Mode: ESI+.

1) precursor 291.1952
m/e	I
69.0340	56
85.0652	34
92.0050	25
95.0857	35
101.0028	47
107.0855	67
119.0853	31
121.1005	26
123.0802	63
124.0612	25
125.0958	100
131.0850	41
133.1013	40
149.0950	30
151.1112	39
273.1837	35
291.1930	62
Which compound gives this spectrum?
The ion is C18H27O3+. (p = 0.99). Eluted at 2.5 min.
Assigned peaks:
69.0340 C4H5O+
85.0652 C5H9O+
95.0857 C7H11+
107.0855 C8H11+
119.0853 C9H11+
121.1005 C9H13+
123.0802 C8H11O+
125.0958 C8H13O+
131.0850 C10H11+
133.1013 C10H13+
149.0950 C10H13O+
151.1112 C10H15O+
273.1837 C18H25O2+
291.1930 C18H27O3+ (precursor)

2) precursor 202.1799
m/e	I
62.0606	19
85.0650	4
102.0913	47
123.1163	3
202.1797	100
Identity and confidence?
C11H23NO2, seen as [M+H]+. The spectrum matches 4-Hydroxy-1-(2-hydroxyethyl)-2,2,6,6-tetramethylpiperidine, C1(O)CC(C)(C)N(CCO)C(C)(C)C1 (MSI level 2). Eluted at 0.3 min.
Assigned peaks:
62.0606 C2H8NO+
85.0650 C5H9O+
102.0913 C5H12NO+
123.1163 C9H15+
202.1797 C11H24NO2+ (precursor)

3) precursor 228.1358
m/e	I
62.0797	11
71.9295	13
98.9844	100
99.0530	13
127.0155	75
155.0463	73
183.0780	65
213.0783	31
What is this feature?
C8H23NO4P+; most likely C8H19O4P as [M+NH4]+. No structure assigned. Class: Organic phosphoric acids and derivatives. (p = 0.95). Eluted at 1.9 min.
Assigned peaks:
98.9844 H4O4P+
127.0155 C2H8O4P+
155.0463 C4H12O4P+
183.0780 C6H16O4P+
Candidates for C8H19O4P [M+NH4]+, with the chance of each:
butyl diethyl phosphate, CCCCOP(=O)(OCC)OCC 0.40
diethyl 2-methylpropyl phosphate, CCOP(=O)(OCC)OCC(C)C 0.03
not listed 0.57

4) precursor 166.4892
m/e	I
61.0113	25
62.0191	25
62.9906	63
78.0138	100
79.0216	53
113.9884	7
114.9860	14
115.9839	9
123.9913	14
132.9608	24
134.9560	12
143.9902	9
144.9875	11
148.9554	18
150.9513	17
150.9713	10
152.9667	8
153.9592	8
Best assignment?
Not annotated. Eluted at 0.7 min.

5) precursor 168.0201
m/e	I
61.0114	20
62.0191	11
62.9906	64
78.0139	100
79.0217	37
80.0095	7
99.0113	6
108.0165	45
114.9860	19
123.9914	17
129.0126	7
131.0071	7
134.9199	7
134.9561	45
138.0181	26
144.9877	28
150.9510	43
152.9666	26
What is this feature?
Not annotated. Eluted at 0.9 min.

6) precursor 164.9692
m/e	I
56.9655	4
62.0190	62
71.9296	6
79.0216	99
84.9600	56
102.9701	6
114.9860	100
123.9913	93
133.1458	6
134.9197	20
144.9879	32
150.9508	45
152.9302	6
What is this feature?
Unknown. Eluted at 1.4 min.

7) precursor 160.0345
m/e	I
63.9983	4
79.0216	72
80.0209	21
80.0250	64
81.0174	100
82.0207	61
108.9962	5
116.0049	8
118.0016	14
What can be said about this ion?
Unknown. Eluted at 1.2 min.

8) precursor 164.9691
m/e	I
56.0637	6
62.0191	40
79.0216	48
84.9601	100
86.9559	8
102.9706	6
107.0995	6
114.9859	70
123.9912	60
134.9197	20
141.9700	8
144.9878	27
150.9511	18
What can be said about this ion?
No annotation. Eluted at 1.8 min.

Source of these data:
Acquired on: LTQ Orbitrap
Study design: A collection of pure natural compounds isolated from plants by a company, analysed by MS/MS for a spectral library. There is no experimental comparison between groups.
Run details: run type: standard; method: positive mode, LTQ Orbitrap; material: pure plant-isolated natural compound
Dataset: MSMS-Chooser-[PF017811-01]
